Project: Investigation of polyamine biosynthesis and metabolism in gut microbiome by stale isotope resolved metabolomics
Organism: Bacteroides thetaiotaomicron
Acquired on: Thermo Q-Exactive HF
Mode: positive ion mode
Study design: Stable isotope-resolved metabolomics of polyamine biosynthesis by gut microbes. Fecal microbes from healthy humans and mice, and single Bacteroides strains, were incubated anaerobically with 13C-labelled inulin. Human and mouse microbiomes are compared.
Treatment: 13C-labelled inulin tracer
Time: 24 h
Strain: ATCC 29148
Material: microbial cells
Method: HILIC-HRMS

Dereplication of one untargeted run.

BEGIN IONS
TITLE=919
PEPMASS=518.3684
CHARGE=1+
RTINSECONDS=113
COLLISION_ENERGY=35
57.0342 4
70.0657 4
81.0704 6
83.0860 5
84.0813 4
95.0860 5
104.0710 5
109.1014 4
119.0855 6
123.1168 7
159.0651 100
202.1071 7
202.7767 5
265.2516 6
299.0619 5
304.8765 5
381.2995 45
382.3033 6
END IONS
C27H52NO8+; most likely C27H48O8 as [M+NH4]+. No structure assigned. (p = 0.95).
Chance of each structure for C27H48O8 [M+NH4]+: 2,3-diacetyloxypropyl 12-acetyloxyoctadecanoate, CCCCCCC(CCCCCCCCCCC(=O)OCC(COC(C)=O)OC(C)=O)OC(C)=O: 45%; 1,3-diacetyloxypropan-2-yl 12-acetyloxyoctadecanoate, CCCCCCC(CCCCCCCCCCC(=O)OC(COC(C)=O)COC(C)=O)OC(C)=O: 7%; CCCCCCCC(CCCCCCCCCC(=O)OCC(COC(C)=O)OC(C)=O)OC(C)=O: 6%; 2,3-diacetyloxypropyl 9-acetyloxyoctadecanoate, CCCCCCCCCC(CCCCCCCC(=O)OCC(COC(C)=O)OC(C)=O)OC(C)=O: 4%; 1,3-diacetyloxypropan-2-yl 10-acetyloxyoctadecanoate, CCCCCCCCC(CCCCCCCCC(=O)OC(COC(C)=O)COC(C)=O)OC(C)=O: 3%; none of these: 35%
Fragment ions: 81.0704 C6H9+; 83.0860 C6H11+; 95.0860 C7H11+; 109.1014 C8H13+; 119.0855 C9H11+; 123.1168 C9H15+; 159.0651 C7H11O4+; 202.1071 C9H16NO4+

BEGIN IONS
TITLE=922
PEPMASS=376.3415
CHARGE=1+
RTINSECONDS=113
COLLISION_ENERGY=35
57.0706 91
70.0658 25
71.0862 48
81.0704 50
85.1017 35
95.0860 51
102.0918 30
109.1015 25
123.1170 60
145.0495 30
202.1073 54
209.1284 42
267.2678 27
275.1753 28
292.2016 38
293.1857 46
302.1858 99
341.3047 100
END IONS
Ion formula C21H46NO4+; adduct and structure open. (p = 0.99).
Fragment ions: 57.0706 C4H9+; 71.0862 C5H11+; 81.0704 C6H9+; 85.1017 C6H13+; 95.0860 C7H11+; 109.1015 C8H13+; 123.1170 C9H15+; 341.3047 C21H41O3+ (H2O + NH3 lost)

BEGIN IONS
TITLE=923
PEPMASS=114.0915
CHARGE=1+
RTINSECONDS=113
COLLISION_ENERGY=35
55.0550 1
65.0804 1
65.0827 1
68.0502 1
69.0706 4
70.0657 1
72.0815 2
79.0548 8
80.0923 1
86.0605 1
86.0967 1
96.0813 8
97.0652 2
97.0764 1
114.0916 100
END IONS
Ion formula C6H12NO+; adduct and structure open. (p = 1.00).
Fragment ions: 55.0550 C4H7+ (C2H5NO lost); 68.0502 C4H6N+ (C2H6O lost); 69.0706 C5H9+ (CH3NO lost); 70.0657 C4H8N+ (C2H4O lost); 72.0815 C4H10N+ (C2H2O lost); 79.0548 C6H7+ (H2O + NH3 lost); 86.0605 C4H8NO+ (C2H4 lost); 86.0967 C5H12N+ (CO lost); 96.0813 C6H10N+ (H2O lost); 97.0652 C6H9O+ (NH3 lost); 114.0916 precursor

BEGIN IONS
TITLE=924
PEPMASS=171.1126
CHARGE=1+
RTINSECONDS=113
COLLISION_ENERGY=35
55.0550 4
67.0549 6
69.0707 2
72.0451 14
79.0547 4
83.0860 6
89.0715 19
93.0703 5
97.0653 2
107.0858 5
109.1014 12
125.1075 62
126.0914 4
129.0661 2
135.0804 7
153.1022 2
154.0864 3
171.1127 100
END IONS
Ion formula C8H15N2O2+; adduct and structure open. (p = 0.99).
Fragment ions: 55.0550 C4H7+ (C4H8N2O2 lost); 67.0549 C5H7+ (C3H8N2O2 lost); 72.0451 C3H6NO+ (C5H9NO lost); 79.0547 C6H7+ (C2H8N2O2 lost); 83.0860 C6H11+ (C2H4N2O2 lost); 89.0715 C3H9N2O+ (C5H6O lost); 93.0703 C7H9+ (CH6N2O2 lost); 125.1075 C7H13N2+ (CH2O2 lost); 126.0914 C7H12NO+ (CH3NO lost); 154.0864 C8H12NO2+ (NH3 lost); 171.1127 precursor

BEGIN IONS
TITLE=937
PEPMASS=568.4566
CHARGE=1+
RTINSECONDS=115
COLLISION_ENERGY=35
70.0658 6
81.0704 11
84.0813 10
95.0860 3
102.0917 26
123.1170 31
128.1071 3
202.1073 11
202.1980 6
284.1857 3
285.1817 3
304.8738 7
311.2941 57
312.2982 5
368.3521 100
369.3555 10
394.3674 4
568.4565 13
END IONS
C33H62NO6+; most likely C33H61NO6 as [M+H]+. No structure assigned. Class: Fatty Acyls. (p = 0.95).
Chance of each structure for C33H61NO6 [M+H]+: CCCCCCCCCCCCCCCCCC(=O)OCCN1C(C)(C)CC(OC(=O)CCC(=O)O)CC1(C)C (in silico): 22%; none of these: 78%
Fragment ions: 70.0658 C4H8N+; 81.0704 C6H9+; 84.0813 C5H10N+; 102.0917 C5H12NO+; 123.1170 C9H15+; 202.1073 C9H16NO4+; 311.2941 C20H39O2+; 368.3521 C23H46NO2+; 568.4565 precursor

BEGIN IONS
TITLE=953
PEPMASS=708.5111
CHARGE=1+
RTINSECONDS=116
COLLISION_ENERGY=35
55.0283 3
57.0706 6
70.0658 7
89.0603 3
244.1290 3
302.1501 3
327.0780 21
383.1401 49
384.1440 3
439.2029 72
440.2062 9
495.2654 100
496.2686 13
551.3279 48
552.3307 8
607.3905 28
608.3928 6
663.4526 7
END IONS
Not annotated.

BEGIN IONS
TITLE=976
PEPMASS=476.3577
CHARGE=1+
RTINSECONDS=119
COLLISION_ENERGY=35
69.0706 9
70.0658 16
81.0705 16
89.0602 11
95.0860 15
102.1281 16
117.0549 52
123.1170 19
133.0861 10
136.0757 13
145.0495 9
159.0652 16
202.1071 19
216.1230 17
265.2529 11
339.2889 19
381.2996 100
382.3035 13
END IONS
C25H50NO7+; most likely C25H46O7 as [M+NH4]+. No structure assigned. (p = 0.96).
Fragment ions: 69.0706 C5H9+; 81.0705 C6H9+; 95.0860 C7H11+; 117.0549 C5H9O3+; 123.1170 C9H15+; 145.0495 C6H9O4+; 159.0652 C7H11O4+; 202.1071 C9H16NO4+; 216.1230 C10H18NO4+; 265.2529 C18H33O+; 381.2996 C23H41O4+ (C2H9NO3 lost)

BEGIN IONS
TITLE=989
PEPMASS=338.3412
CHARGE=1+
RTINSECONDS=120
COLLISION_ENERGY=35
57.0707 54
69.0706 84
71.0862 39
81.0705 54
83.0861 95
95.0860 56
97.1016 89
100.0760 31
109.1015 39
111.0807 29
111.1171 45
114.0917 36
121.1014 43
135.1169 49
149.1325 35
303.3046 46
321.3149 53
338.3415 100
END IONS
Ion formula C22H44NO+; adduct and structure open. (p = 1.00).
Fragment ions: 57.0707 C4H9+; 69.0706 C5H9+; 71.0862 C5H11+; 81.0705 C6H9+; 83.0861 C6H11+; 95.0860 C7H11+; 97.1016 C7H13+; 100.0760 C5H10NO+; 109.1015 C8H13+; 111.0807 C7H11O+; 111.1171 C8H15+; 114.0917 C6H12NO+; 121.1014 C9H13+; 135.1169 C10H15+; 149.1325 C11H17+ (C11H27NO lost); 303.3046 C22H39+ (H2O + NH3 lost); 321.3149 C22H41O+ (NH3 lost); 338.3415 precursor

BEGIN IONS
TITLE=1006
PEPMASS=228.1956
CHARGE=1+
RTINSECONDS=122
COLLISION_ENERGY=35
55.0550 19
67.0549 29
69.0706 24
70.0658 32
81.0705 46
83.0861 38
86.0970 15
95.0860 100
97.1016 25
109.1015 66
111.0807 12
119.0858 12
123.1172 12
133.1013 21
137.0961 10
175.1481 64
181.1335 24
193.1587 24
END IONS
Ion formula C13H26NO2+; adduct and structure open. (p = 1.00).
Fragment ions: 55.0550 C4H7+ (C9H19NO2 lost); 67.0549 C5H7+ (C8H19NO2 lost); 69.0706 C5H9+ (C8H17NO2 lost); 70.0658 C4H8N+ (C9H18O2 lost); 81.0705 C6H9+ (C7H17NO2 lost); 83.0861 C6H11+ (C7H15NO2 lost); 86.0970 C5H12N+ (C8H14O2 lost); 95.0860 C7H11+ (C6H15NO2 lost); 97.1016 C7H13+ (C6H13NO2 lost); 109.1015 C8H13+ (C5H13NO2 lost); 111.0807 C7H11O+ (C6H15NO lost); 119.0858 C9H11+ (C4H15NO2 lost); 123.1172 C9H15+ (C4H11NO2 lost); 133.1013 C10H13+ (C3H13NO2 lost); 175.1481 C13H19+ (2 H2O + NH3 lost); 193.1587 C13H21O+ (H2O + NH3 lost)

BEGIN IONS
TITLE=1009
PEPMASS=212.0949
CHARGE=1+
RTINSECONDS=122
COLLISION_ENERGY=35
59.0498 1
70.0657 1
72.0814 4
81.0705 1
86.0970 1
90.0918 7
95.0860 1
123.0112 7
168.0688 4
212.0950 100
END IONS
Ion formula C7H18NO4S+; adduct and structure open. Class: Organic sulfonic acids and derivatives. (p = 1.00).
Fragment ions: 59.0498 C3H7O+ (C4H11NO3S lost); 70.0657 C4H8N+ (C3H10O4S lost); 72.0814 C4H10N+ (C3H8O4S lost); 81.0705 C6H9+ (CH9NO4S lost); 86.0970 C5H12N+ (C2H6O4S lost); 90.0918 C4H12NO+ (C3H6O3S lost); 95.0860 C7H11+ (H7NO4S lost); 123.0112 C3H7O3S+ (C4H11NO lost); 168.0688 C5H14NO3S+ (C2H4O lost); 212.0950 precursor

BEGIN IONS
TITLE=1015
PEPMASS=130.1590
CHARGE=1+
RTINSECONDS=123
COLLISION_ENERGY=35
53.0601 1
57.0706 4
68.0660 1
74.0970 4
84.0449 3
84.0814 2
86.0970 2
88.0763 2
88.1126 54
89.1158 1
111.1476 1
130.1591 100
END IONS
Ion formula C8H20N+; adduct and structure open. Class: Organonitrogen compounds. (p = 1.00).
Fragment ions: 57.0706 C4H9+ (C4H11N lost); 74.0970 C4H12N+ (C4H8 lost); 88.1126 C5H14N+ (C3H6 lost); 130.1591 precursor

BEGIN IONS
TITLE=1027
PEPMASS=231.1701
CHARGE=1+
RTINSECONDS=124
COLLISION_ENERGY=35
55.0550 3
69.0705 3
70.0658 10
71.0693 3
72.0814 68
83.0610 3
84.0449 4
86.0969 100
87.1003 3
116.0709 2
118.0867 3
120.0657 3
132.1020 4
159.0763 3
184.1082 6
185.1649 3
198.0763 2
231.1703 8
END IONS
C11H23N2O3+; most likely C11H22N2O3 as [M+H]+. No structure assigned. (p = 0.96).
Fragment ions: 70.0658 C4H8N+ (C7H15NO3 lost); 72.0814 C4H10N+ (C7H13NO3 lost); 84.0449 C4H6NO+ (C7H17NO2 lost); 86.0969 C5H12N+ (C6H11NO3 lost); 132.1020 C6H14NO2+ (C5H9NO lost); 231.1703 precursor

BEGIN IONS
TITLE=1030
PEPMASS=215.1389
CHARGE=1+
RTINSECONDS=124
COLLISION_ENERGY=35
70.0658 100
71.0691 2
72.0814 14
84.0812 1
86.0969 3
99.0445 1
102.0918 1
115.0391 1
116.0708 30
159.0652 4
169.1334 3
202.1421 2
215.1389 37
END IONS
Neutral formula C10H18N2O3 ([M+H]+); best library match H-Pro-Val-OH, SMILES CC(C)C(NC(=O)C1CCCN1)C(=O)O.
Fragment ions: 70.0658 C4H8N+ pyrrolinium (proline/pyrrolidine immonium); 72.0814 C4H10N+ valine immonium; 84.0812 C5H10N+ (C5H9NO3 lost); 86.0969 C5H12N+ (C5H7NO3 lost); 116.0708 C5H10NO2+ from *NC(C(=O)O)C(C)C; 169.1334 C9H17N2O+ (CH2O2 lost); 215.1389 precursor

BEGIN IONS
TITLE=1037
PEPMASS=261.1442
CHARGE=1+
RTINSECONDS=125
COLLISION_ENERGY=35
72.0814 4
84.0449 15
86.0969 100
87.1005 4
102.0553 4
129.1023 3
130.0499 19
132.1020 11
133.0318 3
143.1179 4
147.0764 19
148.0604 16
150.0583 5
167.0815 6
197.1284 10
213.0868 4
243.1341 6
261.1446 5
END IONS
Formula C11H20N2O5, ion [M+H]+. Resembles Leu-Glu (CC(C)CC(N)C(=O)NC(CCC(=O)O)C(=O)O) but not peak for peak; possibly an isomer. Ambiguous: Isoleucylglutamate (CCC(C)C(N)C(=O)NC(CCC(=O)O)C(=O)O) fits too.
Fragment ions: 72.0814 C4H10N+ (C7H11NO5 lost); 84.0449 C4H6NO+ (C7H15NO4 lost); 86.0969 C5H12N+ (C6H9NO5 lost); 102.0553 C4H8NO2+ (C7H13NO3 lost); 129.1023 C6H13N2O+ (C5H8O4 lost); 130.0499 C5H8NO3+ (C6H13NO2 lost); 143.1179 C7H15N2O+ (C4H6O4 lost); 147.0764 C5H11N2O3+ (C6H10O2 lost); 148.0604 C5H10NO4+ (C6H11NO lost); 243.1341 C11H19N2O4+ (H2O lost); 261.1446 precursor

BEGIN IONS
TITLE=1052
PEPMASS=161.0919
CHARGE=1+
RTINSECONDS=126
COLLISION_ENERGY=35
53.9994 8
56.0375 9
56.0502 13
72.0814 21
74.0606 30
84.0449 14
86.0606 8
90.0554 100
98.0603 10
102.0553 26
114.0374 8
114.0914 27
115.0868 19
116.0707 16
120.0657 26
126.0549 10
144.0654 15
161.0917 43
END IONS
Ion formula C6H13N2O3+; adduct and structure open. (p = 1.00).
Fragment ions: 56.0502 C3H6N+ (C3H7NO3 lost); 72.0814 C4H10N+ (C2H3NO3 lost); 74.0606 C3H8NO+ (C3H5NO2 lost); 84.0449 C4H6NO+ (C2H7NO2 lost); 86.0606 C4H8NO+ (C2H5NO2 lost); 90.0554 C3H8NO2+ (C3H5NO lost); 98.0603 C5H8NO+ (CH5NO2 lost); 102.0553 C4H8NO2+ (C2H5NO lost); 115.0868 C5H11N2O+ (CH2O2 lost); 116.0707 C5H10NO2+ (CH3NO lost); 120.0657 C4H10NO3+ (C2H3N lost); 126.0549 C6H8NO2+ (H2O + NH3 lost); 144.0654 C6H10NO3+ (NH3 lost); 161.0917 precursor

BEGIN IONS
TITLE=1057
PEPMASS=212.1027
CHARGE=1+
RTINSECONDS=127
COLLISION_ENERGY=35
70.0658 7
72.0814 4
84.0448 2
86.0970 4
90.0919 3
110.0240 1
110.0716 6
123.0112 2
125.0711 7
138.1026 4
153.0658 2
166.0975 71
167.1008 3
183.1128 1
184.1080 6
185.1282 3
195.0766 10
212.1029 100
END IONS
Unassigned.

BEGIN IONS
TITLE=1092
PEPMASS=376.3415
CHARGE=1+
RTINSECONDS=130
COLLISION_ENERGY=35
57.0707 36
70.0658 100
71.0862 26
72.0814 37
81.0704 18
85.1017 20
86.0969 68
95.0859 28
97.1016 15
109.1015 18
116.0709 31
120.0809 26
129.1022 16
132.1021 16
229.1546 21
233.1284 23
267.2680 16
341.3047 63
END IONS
Ion formula C21H46NO4+; adduct and structure open. (p = 1.00).
Fragment ions: 57.0707 C4H9+; 71.0862 C5H11+; 81.0704 C6H9+; 85.1017 C6H13+; 95.0859 C7H11+; 97.1016 C7H13+; 109.1015 C8H13+; 267.2680 C18H35O+ (C3H11NO3 lost); 341.3047 C21H41O3+ (H2O + NH3 lost)

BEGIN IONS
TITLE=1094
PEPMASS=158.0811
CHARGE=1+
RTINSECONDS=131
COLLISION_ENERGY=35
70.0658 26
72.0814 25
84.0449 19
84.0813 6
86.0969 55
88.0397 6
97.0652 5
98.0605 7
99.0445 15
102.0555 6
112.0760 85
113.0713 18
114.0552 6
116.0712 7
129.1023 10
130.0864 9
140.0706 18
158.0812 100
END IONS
C7H12NO3+; most likely C7H11NO3 as [M+H]+. No structure assigned. (p = 0.93).
Fragment ions: 70.0658 C4H8N+ (C3H4O3 lost); 72.0814 C4H10N+ (C3H2O3 lost); 84.0449 C4H6NO+ (C3H6O2 lost); 84.0813 C5H10N+ (C2H2O3 lost); 86.0969 C5H12N+ (C2O3 lost); 88.0397 C3H6NO2+ (C4H6O lost); 97.0652 C6H9O+ (CH3NO2 lost); 98.0605 C5H8NO+ (C2H4O2 lost); 99.0445 C5H7O2+ (C2H5NO lost); 102.0555 C4H8NO2+ (C3H4O lost); 112.0760 C6H10NO+ (CH2O2 lost); 114.0552 C5H8NO2+ (C2H4O lost); 116.0712 C5H10NO2+ (C2H2O lost); 130.0864 C6H12NO2+ (CO lost); 140.0706 C7H10NO2+ (H2O lost); 158.0812 precursor

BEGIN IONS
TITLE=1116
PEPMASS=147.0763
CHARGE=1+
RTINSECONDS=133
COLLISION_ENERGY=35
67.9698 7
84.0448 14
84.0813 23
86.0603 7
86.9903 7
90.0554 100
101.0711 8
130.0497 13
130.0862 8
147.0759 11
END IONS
Ion formula C5H11N2O3+; adduct and structure open. (p = 1.00).
Fragment ions: 84.0448 C4H6NO+ (CH5NO2 lost); 86.0603 C4H8NO+ (CH3NO2 lost); 90.0554 C3H8NO2+ (C2H3NO lost); 101.0711 C4H9N2O+ (CH2O2 lost); 130.0497 C5H8NO3+ (NH3 lost); 147.0759 precursor

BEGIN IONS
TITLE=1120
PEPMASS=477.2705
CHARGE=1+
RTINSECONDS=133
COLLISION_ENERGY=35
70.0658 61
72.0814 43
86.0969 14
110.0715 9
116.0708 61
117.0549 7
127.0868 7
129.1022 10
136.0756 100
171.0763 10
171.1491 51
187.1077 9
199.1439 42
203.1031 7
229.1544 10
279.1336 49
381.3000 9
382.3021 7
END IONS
C24H37N4O6+; most likely C24H36N4O6 as [M+H]+. No structure assigned. (p = 0.96).
Chance of each structure for C24H36N4O6 [M+H]+: CC(C)C(N)C(=O)NC(C(=O)NC(Cc1ccc(O)cc1)C(=O)N1CCCC1C(=O)O)C(C)C (in silico): 19%; none of these: 81%
Fragment ions: 70.0658 C4H8N+; 72.0814 C4H10N+; 86.0969 C5H12N+; 110.0715 C5H8N3+; 116.0708 C5H10NO2+; 117.0549 C5H9O3+; 127.0868 C6H11N2O+; 129.1022 C6H13N2O+; 136.0756 C8H10NO+; 171.0763 C7H11N2O3+; 171.1491 C9H19N2O+; 187.1077 C8H15N2O3+; 199.1439 C10H19N2O2+; 203.1031 C8H15N2O4+; 229.1544 C11H21N2O3+; 279.1336 C14H19N2O4+ (C10H18N2O2 lost)

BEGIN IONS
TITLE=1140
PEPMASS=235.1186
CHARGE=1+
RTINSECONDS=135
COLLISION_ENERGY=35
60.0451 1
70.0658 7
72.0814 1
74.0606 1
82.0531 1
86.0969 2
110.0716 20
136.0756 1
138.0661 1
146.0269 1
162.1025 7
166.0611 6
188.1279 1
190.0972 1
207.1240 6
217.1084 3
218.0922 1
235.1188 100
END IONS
[M+H]+ of Cyclo(his-pro) (C11H14N4O2); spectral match. O=C1NC(Cc2cnc[nH]2)C(=O)N2CCCC12.
Fragment ions: 70.0658 C4H8N+ (C7H7N3O2 lost); 110.0716 C5H8N3+ (C6H7NO2 lost); 138.0661 C6H8N3O+ (C5H7NO lost); 162.1025 C9H12N3+ (C2H3NO2 lost); 166.0611 C7H8N3O2+ (C4H7N lost); 190.0972 C10H12N3O+ (CH3NO lost); 207.1240 C10H15N4O+ (CO lost); 217.1084 C11H13N4O+ (H2O lost); 235.1188 precursor

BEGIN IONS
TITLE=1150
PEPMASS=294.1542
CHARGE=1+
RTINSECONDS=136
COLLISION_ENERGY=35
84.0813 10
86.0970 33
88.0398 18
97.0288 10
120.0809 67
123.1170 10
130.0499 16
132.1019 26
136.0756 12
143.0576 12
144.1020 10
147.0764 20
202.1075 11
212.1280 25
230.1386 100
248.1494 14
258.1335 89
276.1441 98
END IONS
C12H24NO7+; most likely C12H23NO7 as [M+H]+. No structure assigned. (p = 0.92).
Fragment ions: 84.0813 C5H10N+; 86.0970 C5H12N+; 88.0398 C3H6NO2+; 97.0288 C5H5O2+ (C7H19NO5 lost); 120.0809 C8H10N+ (C4H14O7 lost); 123.1170 C9H15+ (C3H9NO7 lost); 130.0499 C5H8NO3+ (C7H16O4 lost); 132.1019 C6H14NO2+ (C6H10O5 lost); 136.0756 C8H10NO+ (C4H14O6 lost); 144.1020 C7H14NO2+ (C5H10O5 lost); 202.1075 C9H16NO4+ (C3H8O3 lost); 212.1280 C11H18NO3+ (CH6O4 lost); 230.1386 C11H20NO4+ (CH2O2 + H2O lost); 248.1494 C11H22NO5+ (CH2O2 lost); 258.1335 C12H20NO5+ (2 H2O lost); 276.1441 C12H22NO6+ (H2O lost)

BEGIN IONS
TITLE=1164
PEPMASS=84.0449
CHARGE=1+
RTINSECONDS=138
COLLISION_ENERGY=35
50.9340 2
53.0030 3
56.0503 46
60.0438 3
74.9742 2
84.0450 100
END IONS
Unknown.

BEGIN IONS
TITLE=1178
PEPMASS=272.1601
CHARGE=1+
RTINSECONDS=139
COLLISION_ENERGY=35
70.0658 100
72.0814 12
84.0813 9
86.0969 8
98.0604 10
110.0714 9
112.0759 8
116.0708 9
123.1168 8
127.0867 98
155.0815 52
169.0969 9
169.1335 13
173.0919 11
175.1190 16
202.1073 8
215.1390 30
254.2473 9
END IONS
C12H22N3O4+; most likely C12H21N3O4 as [M+H]+. No structure assigned. (p = 0.95).
Chance of each structure for C12H21N3O4 [M+H]+: Gly-Pro-Val, CC(C)C(NC(=O)C1CCCN1C(=O)CN)C(=O)O: 50%; none of these: 50%
Fragment ions: 70.0658 C4H8N+; 72.0814 C4H10N+; 84.0813 C5H10N+ (C7H12N2O4 lost); 86.0969 C5H12N+ (C7H10N2O4 lost); 98.0604 C5H8NO+ (C7H14N2O3 lost); 110.0714 C5H8N3+ (C7H14O4 lost); 112.0759 C6H10NO+ (C6H12N2O3 lost); 116.0708 C5H10NO2+ (C7H12N2O2 lost); 123.1168 C9H15+ (C3H7N3O4 lost); 127.0867 C6H11N2O+ (C6H11NO3 lost); 155.0815 C7H11N2O2+ (C5H11NO2 lost); 169.0969 C8H13N2O2+ (C4H9NO2 lost); 169.1335 C9H17N2O+ (C3H5NO3 lost); 173.0919 C7H13N2O3+ (C5H9NO lost); 202.1073 C9H16NO4+ (C3H6N2 lost); 215.1390 C10H19N2O3+ (C2H3NO lost)

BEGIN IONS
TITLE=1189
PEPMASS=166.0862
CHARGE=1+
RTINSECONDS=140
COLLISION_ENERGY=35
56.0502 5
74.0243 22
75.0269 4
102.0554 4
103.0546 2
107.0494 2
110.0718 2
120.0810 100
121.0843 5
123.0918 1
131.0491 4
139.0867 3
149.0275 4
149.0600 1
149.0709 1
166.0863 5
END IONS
Ion formula C9H12NO2+; adduct and structure open. (p = 1.00).
Fragment ions: 56.0502 C3H6N+ (C6H6O2 lost); 74.0243 C2H4NO2+ (C7H8 lost); 102.0554 C4H8NO2+ (C5H4 lost); 120.0810 C8H10N+ (CH2O2 lost); 166.0863 precursor

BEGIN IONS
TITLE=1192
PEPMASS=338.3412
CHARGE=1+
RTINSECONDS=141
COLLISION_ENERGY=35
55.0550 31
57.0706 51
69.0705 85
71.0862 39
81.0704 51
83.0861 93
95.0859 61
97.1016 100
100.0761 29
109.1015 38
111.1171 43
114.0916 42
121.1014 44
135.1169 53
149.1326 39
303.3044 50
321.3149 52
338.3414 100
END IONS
Ion formula C22H44NO+; adduct and structure open. (p = 1.00).
Fragment ions: 55.0550 C4H7+; 57.0706 C4H9+; 69.0705 C5H9+; 71.0862 C5H11+; 81.0704 C6H9+; 83.0861 C6H11+; 95.0859 C7H11+; 97.1016 C7H13+; 100.0761 C5H10NO+; 109.1015 C8H13+; 111.1171 C8H15+; 114.0916 C6H12NO+; 121.1014 C9H13+; 135.1169 C10H15+; 149.1326 C11H17+ (C11H27NO lost); 303.3044 C22H39+ (H2O + NH3 lost); 321.3149 C22H41O+ (NH3 lost); 338.3414 precursor

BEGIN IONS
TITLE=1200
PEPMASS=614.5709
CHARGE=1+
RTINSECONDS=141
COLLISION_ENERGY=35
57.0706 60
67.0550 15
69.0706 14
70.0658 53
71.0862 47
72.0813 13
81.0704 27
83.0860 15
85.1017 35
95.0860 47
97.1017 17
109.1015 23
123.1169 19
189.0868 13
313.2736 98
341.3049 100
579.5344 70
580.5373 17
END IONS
Ion formula C37H76NO5+; adduct and structure open. (p = 0.99).
Fragment ions: 57.0706 C4H9+; 67.0550 C5H7+; 69.0706 C5H9+; 71.0862 C5H11+; 81.0704 C6H9+; 83.0860 C6H11+; 85.1017 C6H13+; 95.0860 C7H11+; 97.1017 C7H13+; 109.1015 C8H13+; 123.1169 C9H15+; 313.2736 C19H37O3+; 341.3049 C21H41O3+; 579.5344 C37H71O4+ (H2O + NH3 lost)

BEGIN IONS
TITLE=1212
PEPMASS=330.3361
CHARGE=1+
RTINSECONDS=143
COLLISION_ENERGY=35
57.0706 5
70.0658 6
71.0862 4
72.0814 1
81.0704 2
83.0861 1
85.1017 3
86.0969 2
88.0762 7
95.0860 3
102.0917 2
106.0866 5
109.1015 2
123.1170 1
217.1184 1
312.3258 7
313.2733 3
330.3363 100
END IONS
Ion formula C20H44NO2+; adduct and structure open. (p = 1.00).
Fragment ions: 57.0706 C4H9+; 71.0862 C5H11+; 81.0704 C6H9+; 83.0861 C6H11+; 85.1017 C6H13+; 95.0860 C7H11+; 109.1015 C8H13+; 123.1170 C9H15+; 312.3258 C20H42NO+ (H2O lost); 330.3363 precursor

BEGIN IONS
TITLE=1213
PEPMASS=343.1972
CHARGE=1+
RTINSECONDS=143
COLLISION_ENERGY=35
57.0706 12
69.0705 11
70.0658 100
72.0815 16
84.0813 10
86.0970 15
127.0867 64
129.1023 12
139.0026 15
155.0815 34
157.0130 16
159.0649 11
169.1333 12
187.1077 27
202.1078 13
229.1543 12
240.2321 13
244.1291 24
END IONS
C15H27N4O5+; most likely C15H26N4O5 as [M+H]+. No structure assigned. (p = 0.95).
Fragment ions: 57.0706 C4H9+; 69.0705 C5H9+; 70.0658 C4H8N+; 72.0815 C4H10N+; 84.0813 C5H10N+; 86.0970 C5H12N+; 127.0867 C6H11N2O+; 129.1023 C6H13N2O+; 155.0815 C7H11N2O2+ (C8H16N2O3 lost); 157.0130 C6H5O5+ (C9H22N4 lost); 159.0649 C7H11O4+ (C8H16N4O lost); 169.1333 C9H17N2O+ (C6H10N2O4 lost); 187.1077 C8H15N2O3+ (C7H12N2O2 lost); 202.1078 C9H16NO4+ (C6H11N3O lost); 229.1543 C11H21N2O3+ (C4H6N2O2 lost); 244.1291 C10H18N3O4+ (C5H9NO lost)
